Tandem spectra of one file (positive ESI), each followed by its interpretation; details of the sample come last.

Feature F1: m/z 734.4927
95.085	15	C7H11+
97.101	6	C7H13+
109.101	10	C8H13+
121.101	8	C9H13+
123.116	6	C9H15+
125.000	4	C2H6O4P+
135.116	7	C10H15+
137.132	4
184.073	100	C5H15NO4P+
185.076	6
219.210	4
237.220	6	C16H29O+
239.236	3
311.256	4	C19H35O3+
313.273	6	C19H37O3+
324.252	5	C19H34NO3+
549.486	29	C35H65O4+
ID: Likely formula C38H72NO10P ([M+H]+, ion C38H73NO10P+). Likely class: Glycerophospholipids. RT 46.5 min.

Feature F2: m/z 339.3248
93.070	11	C7H9+
95.085	100	C7H11+
97.101	70	C7H13+
98.104	5
99.080	9	C6H11O+
107.085	12	C8H11+
109.101	93	C8H13+
111.080	7	C7H11O+
111.117	44	C8H15+
112.120	5
113.096	8	C7H13O+
121.101	40	C9H13+
123.116	51	C9H15+
125.096	7
125.132	14	C9H17+
127.111	7	C8H15O+
135.117	43	C10H15+
137.132	23	C10H17+
139.112	5
141.127	7	C9H17O+
149.132	26	C11H17+
151.148	15	C11H19+
155.142	6
163.148	18	C12H19+
165.163	7	C12H21+
177.163	11	C13H21+
179.179	5	C13H23+
191.178	9
205.194	6
207.210	5	C15H27+
219.211	5
247.240	10
265.253	5
283.205	12
303.303	22	C22H39+ loss of 2 H2O
321.314	23	C22H41O+ loss of H2O
ID: Tentative: FA 22:1 (C22H42O2, [M+H]+). Class: fatty acid. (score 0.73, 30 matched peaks). RT 33.9 min.

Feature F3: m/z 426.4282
95.085	12	C7H11+
97.101	13	C7H13+
99.080	7	C6H11O+
109.101	18	C8H13+
111.117	9	C8H15+
112.075	7	C6H10NO+
123.116	14	C9H15+
125.132	5	C9H17+
127.111	100	C8H15O+
131.871	3
137.132	7	C10H17+
144.101	22	C7H14NO2+
151.148	7	C11H19+
155.142	6	C10H19O+
183.174	24	C12H23O+
211.205	21	C14H27O+
267.267	18	C18H35O+
278.794	3
300.324	6	C19H42NO+
310.312	4
342.224	10
352.321	6
366.282	3
366.375	3
369.256	3
370.258	19
380.317	3
380.385	8
383.407	4
384.286	6
408.417	23	C27H54NO+ loss of H2O
426.430	76	precursor
ID: Formula C27H55NO2 ([M+H]+), rings plus double bonds: 1. No structure assigned. RT 38.9 min.

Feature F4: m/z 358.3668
74.090	11
190.137	4
191.152	5
218.166	7
280.287	4
298.236	5
299.084	4
302.236	6
313.342	4
316.362	4
323.274	5
339.389	7
340.355	100	C22H46NO+ loss of H2O
341.243	32
ID: Ion formula C22H48NO2+; adduct and structure open. RT 29.4 min.

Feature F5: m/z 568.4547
123.116	22	C9H15+
311.293	10	C20H39O2+
328.320	4
368.351	100	C23H46NO2+
394.367	5	C25H48NO2+
568.455	34	precursor
ID: Ion formula probably C33H62NO6+. RT 44.5 min.

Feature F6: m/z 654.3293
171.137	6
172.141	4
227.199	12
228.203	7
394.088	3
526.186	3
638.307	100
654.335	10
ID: Unknown. RT 29.0 min.

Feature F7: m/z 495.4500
154.158	8	C10H20N+
373.382	4
439.202	3
448.449	90
495.449	100	precursor
ID: Formula only (level 4): C30H58N2O3, [M+H]+. RT 36.5 min.

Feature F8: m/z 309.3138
95.085	36	C7H11+
97.101	20	C7H13+
99.044	4
99.080	4	C6H11O+
107.085	4	C8H11+
109.101	45	C8H13+
111.080	8	C7H11O+
111.117	16	C8H15+
113.059	3
113.096	8	C7H13O+
121.101	3	C9H13+
123.081	4
123.117	51	C9H15+
125.096	10	C8H13O+
127.075	3
137.096	6
137.132	15	C10H17+
139.112	5	C9H15O+
141.090	9
141.127	3	C9H17O+
149.132	3	C11H17+
151.111	6
151.148	11	C11H19+
153.127	3	C10H17O+
155.106	8
165.127	5
165.163	8	C12H21+
169.122	6
179.143	4
183.137	4
193.159	3
207.209	3	C15H27+
251.236	5	C17H31O+ loss of C4H10
267.267	4	C18H35O+ loss of C3H6
291.268	13
309.315	100	precursor
ID: Ion formula C21H41O+; adduct and structure open. RT 31.0 min.

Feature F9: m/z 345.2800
149.059	5	C9H9O2+
173.095	25	C12H13O+
177.090	5	C11H13O2+
201.127	100	C14H17O+
219.137	7	C14H19O2+
345.278	100	precursor
ID: Ion formula C23H37O2+; adduct and structure open. RT 31.5 min.

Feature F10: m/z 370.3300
93.069	5	C7H9+
95.085	100	C7H11+
96.081	4
97.101	80	C7H13+
99.080	4
109.101	89	C8H13+
111.117	41	C8H15+
121.101	5	C9H13+
123.116	45	C9H15+
124.112	3
125.132	11	C9H17+
135.117	4	C10H15+
137.132	20	C10H17+
149.059	7
149.132	4
150.062	3
151.148	13	C11H19+
165.163	7	C12H21+
179.179	5	C13H23+
193.195	3
207.209	4
235.241	3
284.294	7	C18H38NO+ loss of C4H6O2
305.319	12
310.316	6
311.320	5
322.345	3
324.325	38	C21H42NO+ loss of CH2O2
325.328	14
334.309	29	C22H40NO+ loss of 2 H2O
339.323	5
340.356	31
352.322	35
ID: Likely formula C22H43NO3 ([M+H]+, ion C22H44NO3+). RT 34.1 min.

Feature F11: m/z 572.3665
104.107	54	C5H14NO+
146.981	12	C2H5NaO4P+
367.320	5	C23H43O3+
513.293	100	C25H47NaO7P+ loss of C3H9N
572.366	5	precursor
ID: Likely formula C28H56NO7P ([M+Na]+, ion C28H56NNaO7P+). Likely class: Glycerophospholipids. RT 25.5 min.

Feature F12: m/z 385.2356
103.075	1
159.117	2	C12H15+
188.082	1
189.090	4	C12H13O2+
217.121	19	C14H17O2+
255.101	3	C16H15O3+
270.315	3
283.168	39	C19H23O2+
311.163	14	C20H23O3+ loss of C4H10O
311.236	2
323.330	2
329.174	6	C20H25O4+ loss of C4H8
339.231	26	C23H31O2+ loss of CH2O2
366.341	1
367.226	27	C24H31O3+ loss of H2O
367.335	6
385.236	100	precursor
ID: Ion formula C24H33O4+; adduct and structure open. RT 34.8 min.

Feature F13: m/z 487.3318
319.145	13	C18H24O3P+
375.207	100	C22H32O3P+
431.270	34	C26H40O3P+ loss of C4H8
487.333	3	precursor
ID: Likely formula C30H47O3P ([M+H]+, ion C30H48O3P+). Likely class: Benzene and substituted derivatives. RT 42.6 min.
Possible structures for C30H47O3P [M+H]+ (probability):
- CCP(=O)(Oc1ccc(C(C)(C)C)cc1C(C)(C)C)Oc1ccc(C(C)(C)C)cc1C(C)(C)C (in silico): 0.08
- bis(2,4-ditert-butyl-6-methylphenyl) hydrogen phosphite, Cc1cc(C(C)(C)C)cc(C(C)(C)C)c1OP(O)Oc1c(C)cc(C(C)(C)C)cc1C(C)(C)C: 0.06
- bis(2,4-ditert-butylphenyl) ethyl phosphite, CCOP(Oc1ccc(C(C)(C)C)cc1C(C)(C)C)Oc1ccc(C(C)(C)C)cc1C(C)(C)C: 0.04
- bis(2,6-ditert-butyl-4-methylphenyl) hydrogen phosphite, Cc1cc(C(C)(C)C)c(OP(O)Oc2c(C(C)(C)C)cc(C)cc2C(C)(C)C)c(C(C)(C)C)c1: 0.04
- other: 0.78

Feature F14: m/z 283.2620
93.070	2
95.085	11	C7H11+
97.065	3	C6H9O+
97.101	6	C7H13+
99.080	1
101.060	2
107.085	3	C8H11+
109.101	8	C8H13+
111.080	2	C7H11O+
111.117	3	C8H15+
113.096	1
121.101	4	C9H13+
123.116	4	C9H15+
125.096	2	C8H13O+
125.132	1	C9H17+
135.117	7	C10H15+
137.132	2	C10H17+
139.111	1	C9H15O+
149.132	5	C11H17+
151.148	1	C11H19+
153.127	1	C10H17O+
163.148	3
165.163	1	C12H21+
177.163	1
183.175	1
191.179	2
247.241	7	C18H31+ loss of 2 H2O
265.252	25	C18H33O+ loss of H2O
283.262	100	precursor
ID: Tentative: FA 18:1 (C18H34O2, [M+H]+). (fatty acid). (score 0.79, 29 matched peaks). RT 25.5 min.

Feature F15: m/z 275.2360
95.085	4	C7H11+
109.101	8	C8H13+
121.101	3	C9H13+
123.116	13	C9H15+
125.096	11	C8H13O+
133.101	4	C10H13+
135.116	8	C10H15+
137.096	9	C9H13O+
147.116	8	C11H15+
149.132	11	C11H17+
151.111	4	C10H15O+
151.148	15	C11H19+
161.132	3
163.148	4	C12H19+
175.148	4	C13H19+
177.163	4	C13H21+ loss of C6H10O
201.163	6	C15H21+ loss of C4H10O
257.226	72	C19H29+ loss of H2O
275.236	100	precursor
ID: Likely formula C19H30O ([M+H]+, ion C19H31O+). RT 31.5 min.

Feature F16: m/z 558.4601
208.144	2
209.128	7	C11H17N2O2+
218.128	2
292.201	50	C16H26N3O2+
474.404	3	C29H52N3O2+ loss of C5H8O
475.388	4	C29H51N2O3+ loss of C5H9N
484.388	6	C30H50N3O2+ loss of C4H10O
540.451	14	C34H58N3O2+ loss of H2O
558.461	100	precursor
ID: Likely formula C34H59N3O3 ([M+H]+, ion C34H60N3O3+). RT 43.4 min.

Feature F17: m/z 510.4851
106.938	15
153.812	13
184.072	100
254.247	17	C16H32NO+
261.167	11
264.268	73	C18H34N+
268.299	13	C18H38N+
282.278	21	C18H36NO+
306.270	12
320.693	11
329.270	12
352.798	12
421.430	14
492.520	16
ID: ceramide; Cer 18:1;O2/14:0; C32H63NO3; [M+H]+. RT 53.6 min.

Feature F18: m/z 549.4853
93.070	6	C7H9+
95.085	43	C7H11+
97.065	2	C6H9O+
97.101	23	C7H13+
99.080	2
107.085	6	C8H11+
109.101	30	C8H13+
111.080	10	C7H11O+
111.116	10	C8H15+
121.101	28	C9H13+
123.116	21	C9H15+
125.095	2	C8H13O+
125.132	3	C9H17+
135.116	23	C10H15+
137.132	11	C10H17+
139.111	2
149.132	10	C11H17+
151.147	3	C11H19+
163.147	3	C12H19+
177.164	2	C13H21+
191.178	2	C14H23+
211.205	3	C14H27O+
219.210	13	C16H27+
221.226	2	C16H29+
237.220	9	C16H29O+
239.236	9	C16H31O+
265.251	4	C18H33O+
311.258	2
313.272	20	C19H37O3+
437.218	1
549.485	100	precursor
ID: Ion formula C35H65O4+; adduct and structure open. Likely class: Glycerolipids. RT 47.2 min.

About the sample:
Source: Homo sapiens
Instrument: LTQ Orbitrap Velos
Treatment: icMERS-CoV infection
Time: 24 h
Method: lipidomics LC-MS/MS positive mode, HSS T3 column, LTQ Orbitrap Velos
Material: primary human airway epithelial cells
Study: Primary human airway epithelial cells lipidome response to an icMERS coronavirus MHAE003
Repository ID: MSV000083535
